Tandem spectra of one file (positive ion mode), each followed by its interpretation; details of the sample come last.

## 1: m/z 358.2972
VS (over 50%): 85.0287 [C4H5O2+]
S (15 to 50%): 358.2967 [precursor]
M (4 to 15%): 60.0813 [C3H10N+],67.0547 [C5H7+],69.0703 [C5H9+],81.0702 [C6H9+],83.0858 [C6H11+],86.0320,93.0701 [C7H9+],95.0857 [C7H11+],97.1014 [C7H13+],105.0702 [C8H9+],107.0858 [C8H11+],109.1016 [C8H13+],119.0861 [C9H11+],121.1017 [C9H13+],133.1018 [C10H13+],135.1175 [C10H15+],145.1017 [C11H13+],147.1175 [C11H15+],149.1330 [C11H17+],159.1173 [C12H15+],275.2011,289.2169,293.2115,299.2224 [C17H31O4+],307.2278
W (up to 4%): 57.0705,71.0860,123.1173,125.0965,131.0862,149.0964,197.1910,257.1901,325.2750
ID: acylcarnitine; CAR 13:0; C20H39NO4; [M+H]+. The spectrum gives chain length, not branching or attachment site. Retention time: 4.8 min.

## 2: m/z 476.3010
VS (over 50%): 86.0966 [C5H12N+],194.1548 [C12H20NO+],240.1598 [C13H22NO3+],458.2909 [C27H40NO5+]
S (15 to 50%): 58.0657 [C3H8N+],69.0703 [C5H9+],81.0701 [C6H9+],95.0857 [C7H11+],97.0651 [C6H9O+],107.0858 [C8H11+],109.1015 [C8H13+],121.1017 [C9H13+],151.0758 [C9H11O2+],165.0914 [C10H13O2+],201.1284 [C14H17O+],241.1633,284.1499 [C14H22NO5+],322.1653 [C17H24NO5+],327.1960 [C21H27O3+],345.2066 [C21H29O4+],390.2281 [C22H32NO5+],459.2941
M (4 to 15%): 57.0704 [C4H9+],93.0701 [C7H9+],109.0651 [C7H9O+],119.0860 [C9H11+],133.1018 [C10H13+],135.1175 [C10H15+],149.0966 [C10H13O+],149.1330 [C11H17+],173.1331 [C13H17+],191.1074 [C12H15O2+],259.1333 [C16H19O3+],408.2382 [C22H34NO6+],440.2805 [C27H38NO4+],476.3028 [precursor]
ID: The ion is C27H42NO6+. Retention time: 5.2 min.

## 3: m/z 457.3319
VS (over 50%): 149.0966 [C10H13O+]
S (15 to 50%): 81.0702 [C6H9+],95.0857 [C7H11+],107.0859 [C8H11+],109.1016 [C8H13+],119.0860 [C9H11+],121.1017 [C9H13+],133.1018 [C10H13+],135.1174 [C10H15+],145.1017 [C11H13+],147.1174 [C11H15+],159.1172 [C12H15+],161.1328 [C12H17+],173.1331 [C13H17+],175.1488 [C13H19+],177.1644 [C13H21+],185.1333 [C14H17+],187.1489 [C14H19+],189.1645 [C14H21+],193.1597 [C13H21O+],217.1592 [C15H21O+],233.1541 [C15H21O2+],393.3159 [C28H41O+],411.3267 [C28H43O2+]
M (4 to 15%): 55.0548,93.0701 [C7H9+],97.0651 [C6H9O+],105.0702 [C8H9+],149.1329 [C11H17+],150.0998,163.1484 [C12H19+],199.1491 [C15H19+],201.1648 [C15H21+],231.1384,412.3300,439.3217 [C29H43O3+]
ID: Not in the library, but it fragments like Betulonic acid (C=C(C)C1CCC2(C(=O)O)CCC3(C)C(CCC4C5(C)CCC(=O)C(C)(C)C5CCC43C)C12) offset by +1.9793 = +O -CH2. Formula C29H44O4, [M+H]+. The link is tentative. Retention time: 5.1 min.

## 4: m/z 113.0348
VS (over 50%): 113.0349 [precursor]
S (15 to 50%): 70.0292 [C3H4NO+],96.0082 [C4H2NO2+]
M (4 to 15%): 59.0609,68.0499,70.0656,71.0295,96.0445
W (up to 4%): 55.0184,55.0548,56.0500,58.0657,69.0702,71.0608,72.0448,72.0812,73.0651,73.0764,80.0346,83.0606,83.0857,86.0602,95.0242 [C4H3N2O+],95.0606,96.0810
ID: Ion C4H5N2O2+, likely [M+H]+ of C4H4N2O2; structure open. Retention time: 5.4 min.
Candidates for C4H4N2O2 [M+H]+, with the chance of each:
Uracil, O=c1cc[nH]c(=O)[nH]1, p=36%
other, p=64%

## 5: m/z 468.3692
VS (over 50%): 85.0287 [C4H5O2+],397.3109 [C27H41O2+],415.3215 [C27H43O3+]
S (15 to 50%): 81.0702 [C6H9+],95.0857 [C7H11+],105.0703 [C8H9+],107.0859 [C8H11+],111.0808 [C7H11O+],119.0860 [C9H11+],121.1017 [C9H13+],133.1018 [C10H13+],145.1018 [C11H13+],147.1174 [C11H15+],159.1172 [C12H15+],161.1329 [C12H17+],191.1438 [C13H19O+],398.3145,416.3248
M (4 to 15%): 60.0813 [C3H10N+],93.0701 [C7H9+],97.1015 [C7H13+],109.1016 [C8H13+],123.0809 [C8H11O+],131.0862 [C10H11+],135.1175 [C10H15+],149.1330 [C11H17+],163.1121 [C11H15O+],173.1331 [C13H17+],175.1487 [C13H19+],187.1489 [C14H19+],189.1282 [C13H17O+],199.1491 [C15H19+],203.1439 [C14H19O+],213.1646 [C16H21+],227.1798 [C17H23+],423.2905
ID: CAR 20:2;O, C27H49NO5, [M+H]+; acylcarnitine by its class-specific fragments. Retention time: 5.0 min.

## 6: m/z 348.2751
VS (over 50%): 249.1855 [C16H25O2+],281.2118 [C17H29O3+]
S (15 to 50%): 121.1017 [C9H13+],250.1888
M (4 to 15%): 67.0547 [C5H7+],69.0703 [C5H9+],81.0702 [C6H9+],83.0858 [C6H11+],93.0701 [C7H9+],95.0858 [C7H11+],97.1015 [C7H13+],107.0859 [C8H11+],109.1016 [C8H13+],111.0808 [C7H11O+],119.0861 [C9H11+],131.0862 [C10H11+],133.1018 [C10H13+],135.1175 [C10H15+],137.0968 [C9H13O+],147.1174 [C11H15+],149.0966 [C10H13O+],151.1122 [C10H15O+],153.0915 [C9H13O2+],203.1803 [C15H23+],213.1646,221.1905 [C15H25O+],231.1749 [C16H23O+],245.2270,263.2011 [C17H27O2+],263.2374,282.2151,313.2380 [C18H33O4+]
W (up to 4%): 111.1173,123.0809,149.1330,281.2466
ID: Ion C18H38NO5+, likely [M+NH4]+ of C18H34O5; structure open. Class: Fatty Acyls. Retention time: 5.1 min.
Candidates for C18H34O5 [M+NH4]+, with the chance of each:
COC(=O)CCCCCCCC(O)CCCCCCC(=O)OC (in silico), p=11%
COC(=O)CCCCCCCCC(O)CCCCCC(=O)OC (in silico), p=3%
other, p=86%

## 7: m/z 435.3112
VS (over 50%): 67.0547 [C5H7+],79.0546 [C6H7+],81.0702 [C6H9+],91.0544 [C7H7+],93.0702 [C7H9+],95.0857 [C7H11+],105.0703 [C8H9+],117.0703 [C9H9+],119.0860 [C9H11+],121.1017 [C9H13+],131.0862 [C10H11+],133.1018 [C10H13+],143.0861 [C11H11+],145.1019 [C11H13+]
S (15 to 50%): 55.0549 [C4H7+],57.0340 [C3H5O+],69.0704 [C5H9+],71.0495 [C4H7O+],86.0967,97.0651 [C6H9O+],107.0859 [C8H11+],109.1016 [C8H13+],129.0705 [C10H9+],135.1175 [C10H15+],141.0705 [C11H9+],147.1175 [C11H15+],155.0860 [C12H11+],157.1016 [C12H13+],159.1171 [C12H15+],169.1018 [C13H13+],171.1173 [C13H15+],173.1331 [C13H17+],183.1178 [C14H15+],185.1334 [C14H17+],264.2690,357.2798 [C24H37O2+]
ID: The ion is best explained as C26H43O5+. Retention time: 5.0 min.

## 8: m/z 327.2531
VS (over 50%): 81.0701 [C6H9+],93.0700 [C7H9+],95.0856 [C7H11+],107.0858 [C8H11+],121.1016 [C9H13+],135.1173 [C10H15+],277.2165 [C18H29O2+]
S (15 to 50%): 55.0548 [C4H7+],57.0704 [C4H9+],67.0546 [C5H7+],69.0703 [C5H9+],71.0607,71.0859 [C5H11+],72.0447,79.0545 [C6H7+],83.0857 [C6H11+],91.0543 [C7H7+],97.1013 [C7H13+],105.0701 [C8H9+],109.1015 [C8H13+],119.0859 [C9H11+],123.1172 [C9H15+],131.0860 [C10H11+],133.1017 [C10H13+],145.1016 [C11H13+],147.1172 [C11H15+],149.1329 [C11H17+],151.1119 [C10H15O+],159.1170 [C12H15+],161.1326 [C12H17+],165.1277 [C11H17O+],278.2199,282.2794,310.3106
M (4 to 15%): 111.1170 [C8H15+],309.2423 [C19H33O3+]
ID: The ion is C19H35O4+. Retention time: 5.5 min.

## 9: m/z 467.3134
VS (over 50%): 155.0107,467.3133 [precursor]
S (15 to 50%): 95.0857 [C7H11+],98.9844,205.1593 [C14H21O+],229.0475 [C11H10NaO4+],427.2827 [C25H40NaO4+]
M (4 to 15%): 57.0340 [C3H5O+],57.0704 [C4H9+],67.0546 [C5H7+],69.0702 [C5H9+],71.0859 [C5H11+],81.0701 [C6H9+],83.0858 [C6H11+],93.0701 [C7H9+],97.1014 [C7H13+],105.0702 [C8H9+],107.0858 [C8H11+],109.1015 [C8H13+],119.0861 [C9H11+],121.1016 [C9H13+],133.1017 [C10H13+],135.1173 [C10H15+],145.1016 [C11H13+],147.1172 [C11H15+],149.1329 [C11H17+],159.1170 [C12H15+],161.1327 [C12H17+],163.1483 [C12H19+],173.0215 [C8H6NaO3+],175.1487 [C13H19+],177.1643 [C13H21+],187.1488 [C14H19+],189.1645 [C14H21+],201.1644 [C15H21+],203.1800 [C15H23+]
ID: Ion C28H44NaO4+, likely [M+Na]+ of C28H44O4; structure open. Class: Prenol lipids. Another ion of the same compound would help confirm this. Retention time: 5.4 min.

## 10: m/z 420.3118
VS (over 50%): 121.0652 [C8H9O+],169.0264,325.2531 [C23H33O+],371.2587 [C24H35O3+]
S (15 to 50%): 81.0702 [C6H9+],95.0857 [C7H11+],109.1015 [C8H13+],113.0002,145.1017 [C11H13+],147.1174 [C11H15+],161.1328 [C12H17+],309.2581 [C23H33+],326.2566,327.2694 [C23H35O+],353.2482 [C24H33O2+],355.2639 [C24H35O2+],372.2619,373.2743 [C24H37O3+],403.2848 [C25H39O4+],405.3007
M (4 to 15%): 69.0703 [C5H9+],83.0858 [C6H11+],93.0701 [C7H9+],97.1014 [C7H13+],107.0858 [C8H11+],119.0860 [C9H11+],121.1017 [C9H13+],133.1018 [C10H13+],159.1172 [C12H15+],199.1490 [C15H19+],213.1644 [C16H21+],215.1799 [C16H23+],307.2426 [C23H31+],335.2377 [C24H31O+],337.2530 [C24H33O+],404.2886
ID: The ion is C25H42NO4+. Class: Steroids and steroid derivatives. Retention time: 5.3 min.

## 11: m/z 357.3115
VS (over 50%): 157.1339 [C8H17N2O+],339.3012 [C20H39N2O2+]
S (15 to 50%): 83.0858 [C6H11+],95.0857 [C7H11+],118.1230 [C6H16NO+],340.3044
M (4 to 15%): 55.0548 [C4H7+],67.0546 [C5H7+],69.0703 [C5H9+],76.0396 [C2H6NO2+],81.0702 [C6H9+],93.0701 [C7H9+],100.1123 [C6H14N+],105.0702 [C8H9+],107.0858 [C8H11+],109.1016 [C8H13+],119.0860 [C9H11+],121.1016 [C9H13+],123.1172 [C9H15+],128.1075 [C7H14NO+],133.1017 [C10H13+],135.1174 [C10H15+],147.1173 [C11H15+],149.1329 [C11H17+],158.1370,161.1328 [C12H17+],175.1497,183.1751 [C12H23O+],212.2015 [C13H26NO+],215.1800,221.1541,239.2121 [C14H27N2O+],247.1698,321.2909 [C20H37N2O+]
W (up to 4%): 57.0704,163.1485
ID: Ion C20H41N2O3+, likely [M+H]+ of C20H40N2O3; structure open. Class: Carboxylic acids and derivatives. Retention time: 5.2 min.

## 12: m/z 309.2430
VS (over 50%): 81.0702 [C6H9+],121.1017 [C9H13+],135.1174 [C10H15+],277.2168 [C18H29O2+]
S (15 to 50%): 67.0547 [C5H7+],69.0703 [C5H9+],79.0545 [C6H7+],83.0858 [C6H11+],93.0701 [C7H9+],95.0858 [C7H11+],97.1015 [C7H13+],107.0859 [C8H11+],109.1016 [C8H13+],133.1018 [C10H13+],147.1174 [C11H15+],149.1329 [C11H17+],151.1122 [C10H15O+],163.1120 [C11H15O+],259.2062 [C18H27O+],278.2202,309.2430 [precursor]
M (4 to 15%): 55.0548 [C4H7+],91.0544 [C7H7+],105.0702 [C8H9+],111.0808 [C7H11O+],119.0860 [C9H11+],122.1050,123.1173 [C9H15+],131.0861,145.1018,149.0965 [C10H13O+],159.1171,161.1328 [C12H17+],165.1279 [C11H17O+],177.1281 [C12H17O+],241.1955
ID: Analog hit: FA 18:1;O methyl ester | [M+H-H2O]+ | delta +13.9793 | +O -H2. Ion formula C19H33O3+. Likely change: CH2 oxidized to a carbonyl. The link is tentative. Retention time: 5.0 min.

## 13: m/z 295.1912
VS (over 50%): 81.0702 [C6H9+],137.0604 [C8H9O2+]
S (15 to 50%): 67.0547 [C5H7+],69.0703 [C5H9+],71.0859,79.0546 [C6H7+],83.0858 [C6H11+],93.0701 [C7H9+],95.0857 [C7H11+],97.1014 [C7H13+],107.0858 [C8H11+],109.1016 [C8H13+],121.1017 [C9H13+],135.1174 [C10H15+],147.1174 [C11H15+],277.1805 [C17H25O3+],277.2167,279.2325
M (4 to 15%): 55.0548 [C4H7+],57.0704,91.0544 [C7H7+],99.0806 [C6H11O+],105.0702 [C8H9+],111.0444 [C6H7O2+],119.0860 [C9H11+],123.1173 [C9H15+],133.1017 [C10H13+],139.1125,145.1017 [C11H13+],149.1329 [C11H17+],151.1122 [C10H15O+],161.1328 [C12H17+],231.1748 [C16H23O+],249.1855 [C16H25O2+],278.2200,295.1914 [precursor]
ID: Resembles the [M+H-2H2O]+ spectrum of FA 18:2;O3 (m/z 293.2111); the precursor differs by +O -CH2. Ion formula C17H27O4+. The formula is firmer than the structure. Retention time: 5.0 min.

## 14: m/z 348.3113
VS (over 50%): 69.0703 [C5H9+],81.0702 [C6H9+],83.0858 [C6H11+],95.0857 [C7H11+],97.1014 [C7H13+],245.2269 [C18H29+],263.2375 [C18H31O+],281.2480 [C18H33O2+]
S (15 to 50%): 55.0548 [C4H7+],57.0705 [C4H9+],67.0547 [C5H7+],93.0701 [C7H9+],107.0858 [C8H11+],109.1016 [C8H13+],111.1172 [C8H15+],119.0860 [C9H11+],121.1017 [C9H13+],123.1173 [C9H15+],125.1330 [C9H17+],133.1018 [C10H13+],135.1174 [C10H15+],147.1174 [C11H15+],149.1330 [C11H17+],161.1328 [C12H17+],163.1484 [C12H19+],175.1487 [C13H19+],249.1853,264.2408,313.2743 [C19H37O3+]
M (4 to 15%): 97.0651,111.0808,151.1122 [C10H15O+],165.1279,179.1437,189.1646,246.2302
ID: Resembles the [M+NH4]+ spectrum of Neodihydroprotolichesterinic acid (CC1C(=O)OC(CCCCCCCCCC(C)(C)C)C1C(=O)O, m/z 344.2795); the precursor differs by +H4. So [M+NH4]+ of C19H38O4. The link is tentative. Retention time: 5.0 min.

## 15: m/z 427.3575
VS (over 50%): 81.0702 [C6H9+],95.0857 [C7H11+],107.0859 [C8H11+],109.1016 [C8H13+],119.0860 [C9H11+],121.1017 [C9H13+],161.1328 [C12H17+],175.1487 [C13H19+],201.1648 [C15H21+],219.1748 [C15H23O+]
S (15 to 50%): 93.0701 [C7H9+],97.0650 [C6H9O+],105.0702 [C8H9+],123.1173 [C9H15+],125.0966 [C8H13O+],133.1018 [C10H13+],135.1174 [C10H15+],145.1017 [C11H13+],147.1174 [C11H15+],149.1329 [C11H17+],159.1172 [C12H15+],163.1484 [C12H19+],173.1331 [C13H17+],177.1644 [C13H21+],187.1489 [C14H19+],189.1645 [C14H21+],191.1802 [C14H23+],193.1597,203.1802 [C15H23+],205.1595 [C14H21O+],215.1800 [C16H23+],229.1956 [C17H25+],233.1904 [C16H25O+],409.3473 [C29H45O+],427.3575 [precursor]
M (4 to 15%): 69.0703 [C5H9+]
ID: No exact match. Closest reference: 24(S)-hydroxycholesterol, CC(C)C(O)CCC(C)C1CCC2C3CC=C4CC(O)CCC4(C)C3CCC12C ([M+H-H2O]+ 385.3465), shifted by +42.0106 (+C2H2O). That gives C29H47O2+. The scaffold is a hypothesis. Retention time: 5.0 min.

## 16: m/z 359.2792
VS (over 50%): 121.1016 [C9H13+],135.1173 [C10H15+],277.2165 [C18H29O2+]
S (15 to 50%): 67.0546 [C5H7+],81.0701 [C6H9+],93.0700 [C7H9+],95.0857 [C7H11+],107.0858 [C8H11+],109.1015 [C8H13+],137.0603 [C8H9O2+],149.1328 [C11H17+],277.1806,278.2198,309.2427 [C19H33O3+]
M (4 to 15%): 69.0702 [C5H9+],79.0545 [C6H7+],83.0857 [C6H11+],97.1014 [C7H13+],119.0859 [C9H11+],123.1172 [C9H15+],133.1017 [C10H13+],136.1207,145.1016 [C11H13+],147.1173 [C11H15+],151.1121 [C10H15O+],159.1169 [C12H15+],161.1326 [C12H17+],163.1119 [C11H15O+],163.1483 [C12H19+],195.1388 [C12H19O2+],241.1954 [C18H25+],259.2059 [C18H27O+],278.1837,291.2322 [C19H31O2+],310.2462,319.2246
ID: Ion C20H39O5+, likely [M+H]+ of C20H38O5; structure open. Class: Fatty Acyls. Retention time: 5.3 min.

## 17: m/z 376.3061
VS (over 50%): 277.2165 [C18H29O2+],309.2427 [C19H33O3+]
S (15 to 50%): 121.1016 [C9H13+],135.1173 [C10H15+],278.2198
M (4 to 15%): 67.0546 [C5H7+],79.0545 [C6H7+],81.0701 [C6H9+],83.0857 [C6H11+],93.0700 [C7H9+],95.0856 [C7H11+],97.1013 [C7H13+],107.0857 [C8H11+],109.1015 [C8H13+],133.1017 [C10H13+],147.1173 [C11H15+],149.1328 [C11H17+],151.1121 [C10H15O+],159.1170 [C12H15+],161.1326 [C12H17+],163.1119 [C11H15O+],241.1953,259.2059 [C18H27O+],291.2321 [C19H31O2+],310.2461,341.2689 [C20H37O4+]
W (up to 4%): 105.0701,119.0859,131.0860,145.1017,165.1277,175.1487,177.1278,195.1387,231.2109,249.2215
ID: Ion C20H42NO5+, likely [M+NH4]+ of C20H38O5; structure open. Class: Fatty Acyls. Retention time: 5.3 min.

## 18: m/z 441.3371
VS (over 50%): 81.0701 [C6H9+],95.0857 [C7H11+],107.0858 [C8H11+],109.1015 [C8H13+],119.0860 [C9H11+],121.1016 [C9H13+],133.1017 [C10H13+],145.1017 [C11H13+],147.1174 [C11H15+],155.0108,159.1171 [C12H15+],173.1331 [C13H17+],175.1487 [C13H19+],177.1644 [C13H21+],187.1489 [C14H19+],189.1645 [C14H21+],201.1647 [C15H21+]
S (15 to 50%): 93.0701 [C7H9+],97.0650 [C6H9O+],98.9844,105.0702 [C8H9+],123.1173 [C9H15+],131.0862 [C10H11+],135.1174 [C10H15+],149.1329 [C11H17+],161.1328 [C12H17+],163.1484 [C12H19+],171.1172 [C13H15+],175.1124 [C12H15O+],185.1333 [C14H17+],193.1597 [C13H21O+],199.1490 [C15H19+],203.1801 [C15H23+],219.1384 [C14H19O2+],395.3316 [C28H43O+],423.3266 [C29H43O2+]
ID: The ion is C29H45O3+. Retention time: 5.1 min.

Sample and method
Organism: Mus musculus
Acquired on: Q-Exactive
Genotype: Apoe knockout
Material: feces
Dataset: ApoEKO IHC mousegut
